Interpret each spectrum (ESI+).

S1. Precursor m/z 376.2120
376.2122 ... 100.0 [precursor]
359.1352 ... 1.3
358.2021 ... 10.3 [C21H28NO4+ loss of H2O]
358.1692 ... 0.7
358.1318 ... 0.7
340.1920 ... 1.7 [C21H26NO3+ loss of 2 H2O]
332.2221 ... 5.7 [C20H30NO3+ loss of CO2]
330.1360 ... 0.5
316.1910 ... 2.4 [C19H26NO3+ loss of C2H4O2]
312.1967 ... 0.8 [C20H26NO2+ loss of CH2O2 + H2O]
298.1790 ... 2.3
206.1177 ... 16.6 [C12H16NO2+]
188.1078 ... 1.1 [C12H14NO+]
153.0913 ... 2.3 [C9H13O2+]
135.0806 ... 0.9 [C9H11O+]
125.0965 ... 1.6 [C8H13O+]
119.0855 ... 0.9 [C9H11+]
111.0802 ... 0.9 [C7H11O+]
109.0651 ... 0.8 [C7H9O+]
107.0856 ... 3.9 [C8H11+]
93.0700 ... 1.6 [C7H9+]
-> Ion formula C21H30NO5+; adduct and structure open. RT 4.9 min.

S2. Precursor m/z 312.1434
312.1433 ... 44.8 [precursor]
295.1537 ... 12.0
295.1171 ... 13.5 [C15H19O6+ loss of NH3]
294.1335 ... 48.7 [C15H20NO5+ loss of H2O]
277.1433 ... 12.3
277.1075 ... 13.1 [C15H17O5+ loss of H2O + NH3]
276.1237 ... 18.3 [C15H18NO4+ loss of 2 H2O]
266.1382 ... 68.8 [C14H20NO4+ loss of CH2O2]
249.1116 ... 12.3 [C14H17O4+ loss of CH5NO2]
248.1280 ... 35.1 [C14H18NO3+ loss of CH2O2 + H2O]
238.1080 ... 18.0 [C12H16NO4+ loss of C3H6O2]
220.1344 ... 11.7
206.1165 ... 15.6
203.1062 ... 11.3 [C13H15O2+]
198.0760 ... 14.3 [C9H12NO4+]
193.1225 ... 10.1 [C12H17O2+]
191.1067 ... 10.8 [C12H15O2+]
175.1121 ... 8.2 [C12H15O+]
161.0959 ... 11.0 [C11H13O+]
158.0448 ... 21.7 [C6H8NO4+]
149.0963 ... 100.0 [C10H13O+]
146.0450 ... 23.5 [C5H8NO4+]
137.0959 ... 10.5 [C9H13O+]
133.1015 ... 8.2 [C10H13+]
131.0857 ... 20.9 [C10H11+]
130.0499 ... 20.2 [C5H8NO3+]
126.0917 ... 15.6 [C7H12NO+]
125.0835 ... 10.9
125.0598 ... 10.0 [C7H9O2+]
124.0757 ... 13.6 [C7H10NO+]
121.1012 ... 70.6 [C9H13+]
107.0856 ... 10.8 [C8H11+]
100.0395 ... 31.4 [C4H6NO2+]
95.0854 ... 21.0 [C7H11+]
93.0699 ... 54.9 [C7H9+]
80.0497 ... 8.3 [C5H6N+]
-> Likely formula C15H21NO6 ([M+H]+, ion C15H22NO6+). RT 5.0 min.

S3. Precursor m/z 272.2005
272.2005 ... 100.0 [precursor]
255.1221 ... 4.4
254.1900 ... 10.7 [C18H24N+ loss of H2O]
237.1120 ... 6.8
230.1543 ... 1.7
223.0964 ... 1.2
219.1019 ... 3.7
214.1586 ... 3.9 [C15H20N+ loss of C3H6O]
212.1431 ... 4.9 [C15H18N+ loss of C3H8O]
209.1166 ... 2.5
205.0860 ... 4.5
195.1014 ... 1.5
191.1074 ... 6.1
188.1429 ... 2.9
187.0755 ... 3.1
179.1432 ... 25.1 [C12H19O+ loss of C6H7N]
177.0911 ... 4.8
172.1119 ... 9.9 [C12H14N+]
167.1068 ... 1.6
163.1118 ... 1.4
161.1329 ... 6.4 [C12H17+]
161.0961 ... 1.2
160.1128 ... 2.3
159.0803 ... 2.9
158.0966 ... 2.9
135.1168 ... 91.6 [C10H15+]
131.0855 ... 3.2
123.0805 ... 30.2 [C8H11O+]
121.1012 ... 73.9 [C9H13+]
119.0854 ... 4.7 [C9H11+]
117.0701 ... 1.2
107.0855 ... 4.2 [C8H11+]
105.0699 ... 3.2
95.0855 ... 6.4 [C7H11+]
94.0652 ... 36.3 [C6H8N+]
93.0699 ... 1.5
-> Ion formula C18H26NO+; adduct and structure open. RT 5.0 min.

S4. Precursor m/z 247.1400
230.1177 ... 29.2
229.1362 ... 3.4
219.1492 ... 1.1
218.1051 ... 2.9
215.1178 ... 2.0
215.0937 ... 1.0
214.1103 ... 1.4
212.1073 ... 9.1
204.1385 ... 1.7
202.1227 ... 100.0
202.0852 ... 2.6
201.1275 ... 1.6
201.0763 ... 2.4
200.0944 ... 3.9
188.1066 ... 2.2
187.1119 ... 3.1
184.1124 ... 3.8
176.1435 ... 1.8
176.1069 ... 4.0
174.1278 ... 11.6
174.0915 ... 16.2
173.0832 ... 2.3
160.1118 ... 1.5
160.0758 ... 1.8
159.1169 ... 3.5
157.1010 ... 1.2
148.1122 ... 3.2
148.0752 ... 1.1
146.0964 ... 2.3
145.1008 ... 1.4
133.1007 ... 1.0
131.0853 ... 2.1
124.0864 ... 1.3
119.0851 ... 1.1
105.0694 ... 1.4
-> Unassigned. RT 5.0 min.

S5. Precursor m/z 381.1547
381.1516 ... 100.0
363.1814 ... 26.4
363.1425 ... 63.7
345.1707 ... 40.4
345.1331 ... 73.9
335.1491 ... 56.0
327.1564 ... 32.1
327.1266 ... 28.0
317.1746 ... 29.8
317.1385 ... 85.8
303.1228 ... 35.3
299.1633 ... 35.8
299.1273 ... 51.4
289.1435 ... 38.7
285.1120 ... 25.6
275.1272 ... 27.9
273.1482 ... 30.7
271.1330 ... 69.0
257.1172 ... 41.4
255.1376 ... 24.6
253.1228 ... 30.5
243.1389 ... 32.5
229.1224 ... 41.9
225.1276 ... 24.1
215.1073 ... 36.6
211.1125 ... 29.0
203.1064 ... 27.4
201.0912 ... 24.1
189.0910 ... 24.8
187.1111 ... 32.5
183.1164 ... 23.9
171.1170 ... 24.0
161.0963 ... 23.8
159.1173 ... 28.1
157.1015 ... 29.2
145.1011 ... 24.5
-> No confident match or formula. RT 5.0 min.

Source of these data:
Source given for the study: environmental samples
MS platform: Q Exactive
Method: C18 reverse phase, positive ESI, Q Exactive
Latitude and longitude as deposited: 34.85 N, 121.56 W
Material: seawater dissolved organic matter
Extract: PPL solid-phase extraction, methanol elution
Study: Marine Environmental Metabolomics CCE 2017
